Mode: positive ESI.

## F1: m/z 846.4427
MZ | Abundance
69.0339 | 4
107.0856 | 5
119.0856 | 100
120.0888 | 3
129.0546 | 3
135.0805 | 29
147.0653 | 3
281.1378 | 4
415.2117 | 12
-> Unknown. Elutes at 291 s.

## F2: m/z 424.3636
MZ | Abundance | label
57.0704 | 71 | C4H9+
59.0497 | 12 | C3H7O+
69.0703 | 11 | C5H9+
71.0859 | 91 | C5H11+
81.0701 | 8 | C6H9+
83.0857 | 33 | C6H11+
85.1014 | 100 | C6H13+
87.0806 | 6 | C5H11O+
89.0598 | 57 | 
97.1013 | 9 | C7H13+
99.1169 | 13 | C7H15+
103.0754 | 10 | C5H11O2+
131.1067 | 6 | C7H15O2+
133.0861 | 30 | 
141.1638 | 11 | C10H21+
147.1018 | 8 | C7H15O3+
243.2318 | 6 | 
407.3372 | 15 | C22H47O6+ (NH3 lost)
-> Ion C22H50NO6+, likely [M+NH4]+ of C22H46O6; structure open. Class: Organooxygen compounds. (p = 0.93). Elutes at 321 s.

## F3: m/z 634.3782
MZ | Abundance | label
55.0547 | 13 | C4H7+
67.0546 | 14 | C5H7+
81.0701 | 17 | C6H9+
83.0857 | 22 | C6H11+
89.0598 | 24 | C4H9O2+
93.0702 | 15 | C7H9+
97.1014 | 55 | C7H13+
107.0856 | 23 | C8H11+
125.0962 | 93 | C8H13O+
139.1120 | 17 | C9H15O+
153.0909 | 18 | C9H13O2+
171.1020 | 18 | C9H15O3+
189.1122 | 81 | C9H17O4+
227.1281 | 100 | C12H19O4+
245.1383 | 25 | C12H21O5+
411.2383 | 26 | C22H35O7+
415.2322 | 16 | C21H35O8+
429.2495 | 35 | C22H37O8+
-> Ion C31H56NO12+, likely [M+NH4]+ of C31H52O12; structure open. (p = 0.96). Elutes at 288 s.

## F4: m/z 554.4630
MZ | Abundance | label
57.0705 | 100 | C4H9+
59.0497 | 31 | C3H7O+
71.0860 | 100 | C5H11+
85.1014 | 73 | C6H13+
89.0599 | 58 | 
97.1014 | 6 | C7H13+
99.1171 | 12 | C7H15+
103.0755 | 12 | C5H11O2+
113.1326 | 7 | C8H17+
117.0912 | 7 | C6H13O2+
133.0861 | 43 | 
177.1125 | 11 | 
183.2110 | 6 | C13H27+
195.1232 | 5 | C8H19O5+
239.1494 | 10 | C10H23O6+
241.2532 | 9 | C16H33O+
285.2793 | 5 | C18H37O2+
297.1907 | 5 | C13H29O7+
-> Ion C29H64NO8+, likely [M+NH4]+ of C29H60O8; structure open. Class: Organooxygen compounds. (p = 0.97). Elutes at 348 s.
Ranked candidates for C29H60O8 [M+NH4]+: CCCCCCCCCCCCOCC(C)OCC(C)OCC(C)OCCOCCOCCOCCO, p=0.24; CCCCCCCCCCCCCOCC(C)OCC(C)OCCOCCOCCOCCOCCO, p=0.08; CCCCCCCCCCCCCCOCC(C)OCCOCCOCCOCCOCCOCCO, p=0.06; CCCCCCCCCCCCCCCOCCOCCOCCOCCOCCOCCOCCO, p=0.06; CCCCCCCCCCCOCC(C)OCC(C)OCC(C)OCC(C)OCCOCCOCCO (in silico), p=0.04; other, p=0.52

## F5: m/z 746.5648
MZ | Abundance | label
57.0704 | 14 | C4H9+
71.0859 | 14 | C5H11+
73.0651 | 4 | 
85.1014 | 11 | C6H13+
87.0443 | 12 | C4H7O2+
89.0598 | 100 | C4H9O2+
97.1013 | 2 | 
117.0911 | 4 | 
131.0704 | 3 | 
133.0860 | 51 | C6H13O3+
177.1123 | 14 | C8H17O4+
184.0735 | 10 | C9H12O4+•
221.1388 | 2 | 
447.3473 | 2 | 
-> Ion C37H80NO13+, likely [M+NH4]+ of C37H76O13; structure open. Class: Organooxygen compounds. (p = 0.97). Elutes at 329 s.
Ranked candidates for C37H76O13 [M+NH4]+: CCCCCCCCCCCCCOCCOCCOCCOCCOCCOCCOCCOCCOCCOCCOCCOCCO, p=0.30; CC(C)CCCCCCCCCCOCCOCCOCCOCCOCCOCCOCCOCCOCCOCCOCCOCCO, p=0.06; other, p=0.64

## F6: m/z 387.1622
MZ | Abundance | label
69.9428 | 2 | 
87.0441 | 3 | C4H7O2+
89.0596 | 3 | C4H9O2+
97.0648 | 3 | C6H9O+
140.0686 | 10 | 
203.0533 | 17 | C6H12NaO6+
207.1003 | 14 | C10H16NaO3+
387.1627 | 100 | precursor
-> Ion C16H28NaO9+, likely [M+Na]+ of C16H28O9; structure open. (p = 0.93). Elutes at 79 s.

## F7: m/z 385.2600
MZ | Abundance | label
55.0548 | 40 | C4H7+
67.0547 | 54 | C5H7+
81.0701 | 85 | C6H9+
83.0857 | 52 | C6H11+
93.0701 | 50 | C7H9+
95.0857 | 82 | C7H11+
97.1013 | 60 | C7H13+
99.0443 | 39 | C5H7O2+
107.0856 | 60 | C8H11+
109.1012 | 62 | C8H13+
121.1013 | 43 | C9H13+
123.1168 | 74 | C9H15+
125.0964 | 72 | C8H13O+
133.1013 | 53 | C10H13+
163.1122 | 39 | C11H15O+
275.2003 | 36 | C18H27O2+
293.2108 | 74 | C18H29O3+ (C3H8O3 lost)
385.2585 | 100 | precursor
-> Best ion formula, uncertain: C21H37O6+. (p = 0.81). Elutes at 254 s.

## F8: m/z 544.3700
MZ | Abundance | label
69.0702 | 9 | C5H9+
81.0702 | 14 | C6H9+
89.0599 | 57 | C4H9O2+
93.0701 | 12 | C7H9+
95.0856 | 11 | C7H11+
99.0441 | 12 | C5H7O2+
109.0651 | 6 | C7H9O+
121.1013 | 23 | C9H13+
123.0804 | 6 | C8H11O+
125.0963 | 7 | C8H13O+
133.0861 | 33 | C6H13O3+
139.1119 | 43 | C9H15O+
140.0683 | 22 | 
157.1229 | 7 | C9H17O2+
183.1382 | 100 | C11H19O2+
201.1486 | 16 | C11H21O3+
245.1747 | 11 | C13H25O4+
509.3343 | 8 | C25H49O10+ (H2O + NH3 lost)
-> Ion C25H54NO11+, likely [M+NH4]+ of C25H50O11; structure open. (p = 0.96). Elutes at 213 s.

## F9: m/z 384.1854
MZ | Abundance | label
69.0340 | 3 | 
81.0338 | 3 | 
85.0286 | 61 | C4H5O2+
97.0286 | 11 | C5H5O2+
99.0441 | 9 | C5H7O2+
103.0391 | 79 | C4H7O3+
109.0286 | 8 | C6H5O2+
127.0391 | 100 | C6H7O3+
145.0497 | 60 | C6H9O4+
163.0603 | 56 | C6H11O5+
164.0640 | 2 | 
185.0811 | 3 | 
187.0604 | 7 | C8H11O5+
205.0704 | 4 | C8H13O6+
271.0807 | 6 | C12H15O7+
289.0919 | 4 | 
307.1021 | 7 | C12H19O9+ (C3H11NO lost)
349.1504 | 2 | 
-> Ion C15H30NO10+, likely [M+NH4]+ of C15H26O10; structure open. Class: Saccharolipids. (p = 1.00). Elutes at 103 s.
Ranked candidates for C15H26O10 [M+NH4]+: CC(C)OC1OC(COC(=O)CC(C)(O)CC(=O)O)C(O)C(O)C1O, p=0.22; CC(C)OC1OC(CO)C(OC(=O)CC(C)(O)CC(=O)O)C(O)C1O, p=0.13; other, p=0.65

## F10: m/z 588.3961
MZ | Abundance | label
69.0702 | 11 | C5H9+
81.0701 | 15 | C6H9+
87.0443 | 9 | C4H7O2+
89.0599 | 66 | C4H9O2+
93.0701 | 11 | C7H9+
95.0856 | 10 | C7H11+
97.0652 | 9 | C6H9O+
99.0443 | 9 | C5H7O2+
121.1012 | 28 | C9H13+
125.0963 | 9 | C8H13O+
133.0861 | 41 | C6H13O3+
139.1119 | 48 | C9H15O+
143.1068 | 7 | C8H15O2+
157.1226 | 8 | C9H17O2+
177.1123 | 10 | C8H17O4+
183.1382 | 100 | C11H19O2+
201.1485 | 16 | C11H21O3+
245.1743 | 10 | C13H25O4+
-> Ion C27H58NO12+, likely [M+NH4]+ of C27H54O12; structure open. (p = 0.97). Elutes at 216 s.

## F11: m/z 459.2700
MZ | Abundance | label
56.0500 | 7 | C3H6N+
59.0496 | 5 | C3H7O+
97.1013 | 8 | C7H13+
109.1013 | 15 | C8H13+
119.0857 | 5 | C9H11+
125.0962 | 13 | C8H13O+
137.0962 | 11 | C9H13O+
154.1228 | 100 | C9H16NO+
172.1334 | 7 | C9H18NO2+
189.1124 | 8 | C9H17O4+
197.1292 | 6 | C10H17N2O2+
227.1282 | 14 | C12H19O4+
228.1597 | 10 | C12H22NO3+
245.1382 | 9 | C12H21O5+
246.1699 | 8 | C12H24NO4+
398.2541 | 13 | C21H36NO6+ (CH3NO2 lost)
416.2646 | 52 | C21H38NO7+ (HNCO lost)
441.2599 | 9 | C22H37N2O7+ (H2O lost)
-> Ion C22H39N2O8+, likely [M+H]+ of C22H38N2O8; structure open. (p = 0.92). Elutes at 210 s.

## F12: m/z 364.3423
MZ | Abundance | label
57.0704 | 67 | C4H9+
59.0497 | 22 | C3H7O+
69.0703 | 7 | C5H9+
71.0859 | 71 | C5H11+
85.1014 | 49 | C6H13+
87.0806 | 10 | C5H11O+
89.0598 | 100 | 
97.1014 | 6 | C7H13+
99.1169 | 8 | C7H15+
103.0754 | 17 | C5H11O2+
107.0703 | 8 | C4H11O3+
111.1168 | 5 | C8H15+
113.1324 | 4 | C8H17+
133.0860 | 12 | 
151.0967 | 68 | C6H15O4+
165.1123 | 4 | 
271.2630 | 5 | C17H35O2+ (C3H11NO2 lost)
347.3159 | 6 | C20H43O4+ (NH3 lost)
-> Ion C20H46NO4+, likely [M+NH4]+ of C20H42O4; structure open. Class: Organooxygen compounds. (p = 0.97). Elutes at 343 s.
Ranked candidates for C20H42O4 [M+NH4]+: 2-[2-(2-tetradecoxyethoxy)ethoxy]ethanol, CCCCCCCCCCCCCCOCCOCCOCCO, p=0.44; other, p=0.56

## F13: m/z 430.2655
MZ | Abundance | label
87.0442 | 100 | C4H7O2+
89.0598 | 18 | C4H9O2+
103.0391 | 4 | C4H7O3+
131.0705 | 3 | 
133.0860 | 12 | C6H13O3+
177.1121 | 4 | 
413.2392 | 3 | 
-> Ion C18H40NO10+, likely [M+NH4]+ of C18H36O10; structure open. (p = 1.00). Elutes at 146 s.
Ranked candidates for C18H36O10 [M+NH4]+: CC(=O)OCCOCCOCCOCCOCCOCCOCCOCCO (in silico), p=0.19; OCCOCCOCCOC=COCCOCCOCCOCCOCCO, p=0.04; other, p=0.77

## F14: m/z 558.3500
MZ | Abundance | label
89.0598 | 20 | C4H9O2+
93.0701 | 5 | C7H9+
95.0493 | 5 | C6H7O+
97.1013 | 5 | C7H13+
99.0442 | 11 | C5H7O2+
107.0854 | 9 | C8H11+
109.0649 | 5 | C7H9O+
123.0805 | 5 | C8H11O+
125.0962 | 14 | C8H13O+
127.0754 | 6 | C7H11O2+
127.1115 | 7 | C8H15O+
133.0859 | 13 | C6H13O3+
133.1015 | 5 | C10H13+
143.1067 | 6 | C8H15O2+
153.0913 | 5 | C9H13O2+
215.1281 | 100 | C11H19O4+
259.1536 | 12 | C13H23O5+
303.1788 | 10 | 
-> Ion C25H52NO12+, likely [M+NH4]+ of C25H48O12; structure open. (p = 0.92). Elutes at 206 s.
Ranked candidates for C25H48O12 [M+NH4]+: O=C(O)CCCCCCCC(=O)OCCOCCOCCOCCOCCOCCOCCOCCO (in silico), p=0.09; O=C(CCCCCCCC(=O)OCCOCCOCCOCCO)OCCOCCOCCOCCO (in silico), p=0.04; other, p=0.87

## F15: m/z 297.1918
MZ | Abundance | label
59.0497 | 15 | C3H7O+
87.0443 | 6 | C4H7O2+
89.0599 | 100 | C4H9O2+
99.0442 | 6 | C5H7O2+
103.0758 | 6 | C5H11O2+
107.0705 | 5 | C4H11O3+
120.0810 | 9 | 
126.0222 | 4 | 
133.0861 | 39 | C6H13O3+
147.1013 | 5 | C7H15O3+
155.0315 | 7 | 
165.0892 | 5 | 
168.0329 | 4 | 
177.1124 | 6 | C8H17O4+
195.1233 | 8 | C8H19O5+
232.9283 | 8 | 
239.1490 | 4 | 
250.9382 | 4 | 
-> The ion is C13H29O7+. Class: Organooxygen compounds. (p = 1.00). Elutes at 114 s.

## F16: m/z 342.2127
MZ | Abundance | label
59.0497 | 7 | C3H7O+
87.0443 | 100 | C4H7O2+
89.0598 | 13 | C4H9O2+
95.0493 | 3 | 
99.0443 | 6 | C5H7O2+
103.0391 | 13 | C4H7O3+
107.0857 | 2 | 
109.0651 | 3 | 
111.0806 | 3 | 
117.0546 | 5 | C5H9O3+
125.0963 | 5 | C8H13O+
133.0862 | 5 | C6H13O3+
153.0912 | 6 | C9H13O2+
181.0497 | 11 | C9H9O4+
227.1282 | 6 | C12H19O4+
245.1376 | 3 | 
250.0775 | 3 | 
325.1867 | 5 | C14H29O8+ (NH3 lost)
-> Ion C14H32NO8+, likely [M+NH4]+ of C14H28O8; structure open. (p = 0.77). Elutes at 131 s.

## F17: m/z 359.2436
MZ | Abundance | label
55.0548 | 54 | C4H7+
67.0547 | 15 | C5H7+
69.0703 | 17 | C5H9+
79.0545 | 40 | C6H7+
81.0701 | 28 | C6H9+
83.0493 | 11 | C5H7O+
83.0858 | 40 | C6H11+
93.0700 | 10 | C7H9+
95.0857 | 12 | C7H11+
97.1013 | 93 | C7H13+
99.0441 | 11 | C5H7O2+
107.0857 | 46 | C8H11+
125.0962 | 100 | C8H13O+
143.1069 | 23 | C8H15O2+
153.0912 | 10 | 
184.0739 | 12 | 
199.1329 | 12 | C11H19O3+
359.2437 | 32 | precursor
-> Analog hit: Bonactin | CCC(O)CC1CCC(C(C)C(=O)OC(C)CC2CCC(C(C)C(=O)O)O2)O1 | [M+H]+ | delta -42.0106 | -C2H2O. Ion C19H35O6+, neutral C19H34O6. The link is tentative. Elutes at 214 s.

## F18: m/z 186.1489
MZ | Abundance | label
56.0500 | 27 | C3H6N+
67.0547 | 12 | C5H7+
69.0703 | 15 | C5H9+
81.0701 | 5 | C6H9+
84.9599 | 5 | 
91.0543 | 6 | C7H7+ (C3H13NO2 lost)
93.0700 | 5 | C7H9+ (C3H11NO2 lost)
95.0856 | 15 | C7H11+ (C3H9NO2 lost)
99.0805 | 5 | C6H11O+ (C4H9NO lost)
109.1013 | 37 | C8H13+ (C2H7NO2 lost)
111.1168 | 5 | C8H15+ (C2H5NO2 lost)
119.0856 | 9 | C9H11+ (CH9NO2 lost)
123.0807 | 6 | C8H11O+ (C2H9NO lost)
136.1122 | 6 | C9H14N+ (CH6O2 lost)
137.0962 | 12 | C9H13O+ (CH7NO lost)
154.1228 | 100 | C9H16NO+ (CH4O lost)
155.1264 | 5 | 
186.1490 | 56 | precursor
-> The ion is C10H20NO2+. (p = 1.00). Elutes at 170 s.

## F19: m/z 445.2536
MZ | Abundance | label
89.0598 | 7 | C4H9O2+
95.0856 | 31 | C7H11+
97.1013 | 21 | C7H13+
123.0442 | 14 | C7H7O2+
123.0806 | 18 | C8H11O+
125.0962 | 18 | C8H13O+
140.1071 | 100 | C8H14NO+
154.1228 | 13 | C9H16NO+
189.1126 | 10 | C9H17O4+
197.1171 | 8 | C11H17O3+
214.1439 | 10 | C11H20NO3+
227.1278 | 13 | C12H19O4+
232.1545 | 9 | C11H22NO4+
245.1383 | 12 | C12H21O5+
275.1277 | 10 | 
367.2122 | 15 | C20H31O6+ (CH6N2O2 lost)
384.2386 | 12 | C20H34NO6+ (CH3NO2 lost)
402.2490 | 59 | C20H36NO7+ (HNCO lost)
-> Ion C21H37N2O8+, likely [M+H]+ of C21H36N2O8; structure open. (p = 0.94). Elutes at 198 s.

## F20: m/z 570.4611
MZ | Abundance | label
57.0704 | 18 | C4H9+
71.0859 | 17 | C5H11+
73.0652 | 3 | C4H9O+
85.1014 | 14 | C6H13+
87.0443 | 6 | C4H7O2+
87.0807 | 2 | C5H11O+
89.0598 | 100 | C4H9O2+
97.1013 | 3 | C7H13+
99.1169 | 2 | C7H15+
133.0860 | 55 | C6H13O3+
177.1123 | 16 | C8H17O4+
283.1748 | 2 | C12H27O7+
371.2282 | 10 | 
-> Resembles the [M+NH4]+ spectrum of Polidocanol (CCCCCCCCCCCCOCCOCCOCCOCCOCCOCCOCCOCCOCCO, m/z 600.4681); the precursor differs by -CH2O. Ion C29H64NO9+, neutral C29H60O9. The scaffold is a hypothesis. Elutes at 331 s.

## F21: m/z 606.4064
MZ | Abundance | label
59.0497 | 19 | C3H7O+
87.0442 | 10 | C4H7O2+
89.0599 | 100 | C4H9O2+
101.0598 | 4 | C5H9O2+
103.0755 | 15 | C5H11O2+
107.0703 | 2 | 
117.0912 | 2 | 
131.0706 | 3 | 
133.0860 | 54 | C6H13O3+
147.1018 | 10 | C7H15O3+
161.1178 | 3 | 
177.1124 | 11 | C8H17O4+
181.0498 | 11 | C9H9O4+
191.1275 | 4 | 
265.1430 | 3 | 
447.3467 | 4 | 
-> Ion C27H60NO13+, likely [M+NH4]+ of C27H56O13; structure open. Class: Organooxygen compounds. (p = 0.98). Elutes at 175 s.

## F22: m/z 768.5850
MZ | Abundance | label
57.0704 | 5 | C4H9+
60.0813 | 2 | 
69.0703 | 2 | 
71.0859 | 4 | C5H11+
81.0701 | 2 | 
83.0858 | 2 | 
85.1014 | 3 | 
86.0966 | 19 | C5H12N+
95.0856 | 3 | 
120.9662 | 7 | 
124.9999 | 4 | C2H6O4P+
146.9819 | 18 | 
164.0085 | 7 | 
167.9797 | 2 | 
184.0735 | 100 | C5H15NO4P+
185.0771 | 2 | 
-> The ion is C44H83NO7P+. Class: Glycerophospholipids. (p = 0.96). Elutes at 461 s.

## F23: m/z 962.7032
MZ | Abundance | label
57.0705 | 9 | C4H9+
59.0497 | 4 | C3H7O+
69.0703 | 2 | 
71.0860 | 9 | C5H11+
73.0652 | 2 | 
85.1014 | 5 | C6H13+
87.0443 | 9 | C4H7O2+
89.0599 | 37 | C4H9O2+
97.1014 | 2 | 
117.0913 | 2 | 
133.0861 | 17 | C6H13O3+
177.1124 | 5 | C8H17O4+
311.2943 | 100 | C20H39O2+
312.2975 | 8 | 
-> Ion C48H100NO17+, likely [M+NH4]+ of C48H96O17; structure open. (p = 0.92). Elutes at 356 s.
Ranked candidates for C48H96O17 [M+NH4]+: CCCCCCCCCCCCCCCCCC(=O)OCCOCCOCCOCCOCCOCCOCCOCCOCCOCCOCCOCCOCCOCCOCCO (in silico), p=0.20; other, p=0.80

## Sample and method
Sample origin: Homo sapiens
MS platform: Q Exactive
This injection: extract: ethanol-water (9:1); material: vagina; method: C18 positive ESI, Q Exactive; clinical group: healthy
Study: Amerindians UrbanizationGradient
Tags: feces, urine, skin, urban
